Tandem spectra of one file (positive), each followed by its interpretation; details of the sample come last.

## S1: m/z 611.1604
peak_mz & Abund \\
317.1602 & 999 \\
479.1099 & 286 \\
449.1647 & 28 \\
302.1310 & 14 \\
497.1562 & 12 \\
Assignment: Composition C27H31O16+; not identified further. Observed at 43.3 min. Energy setting: 35.
Assigned peaks: 317.1602 C15H25O7+

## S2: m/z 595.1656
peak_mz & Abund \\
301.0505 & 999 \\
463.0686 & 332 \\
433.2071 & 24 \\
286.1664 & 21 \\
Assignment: Composition C27H31O15+; not identified further. Observed at 46.5 min. Energy setting: 35.

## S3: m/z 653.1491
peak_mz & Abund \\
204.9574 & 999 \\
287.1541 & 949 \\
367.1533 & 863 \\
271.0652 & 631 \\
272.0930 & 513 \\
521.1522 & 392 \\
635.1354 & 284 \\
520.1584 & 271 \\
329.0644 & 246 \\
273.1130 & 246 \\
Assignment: Best formula C23H27F3N6O11S as [M+H]+; not identified further. Observed at 61.1 min. Energy setting: 35.
Assigned peaks: 635.1354 C23H26F3N6O10S+ (H2O lost)

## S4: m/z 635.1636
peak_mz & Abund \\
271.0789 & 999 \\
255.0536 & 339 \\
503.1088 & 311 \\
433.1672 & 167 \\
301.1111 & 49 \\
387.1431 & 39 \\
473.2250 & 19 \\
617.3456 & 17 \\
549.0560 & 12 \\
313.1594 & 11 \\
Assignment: C26H35O16S+ fits the precursor and fragments; [M+H]+ of C26H34O16S. Structure not assigned. Observed at 54.4 min. Energy setting: 35.
Assigned peaks: 503.1088 C17H27O15S+ | 433.1672 C23H29O6S+ | 301.1111 C14H21O5S+ | 271.0789 C16H15O2S+ | 255.0536 C8H15O7S+

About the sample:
Listed for the study as a whole: Petroselinum crispum, blank sample
Acquired on: LTQ-FT (Thermo Fisher Scientific)
This injection: organism: Petroselinum crispum; tissue: shoot; treatment: greenhouse grown, 34S labeled; cultivar: Paramount
Project: LC-MS analysis of parsley
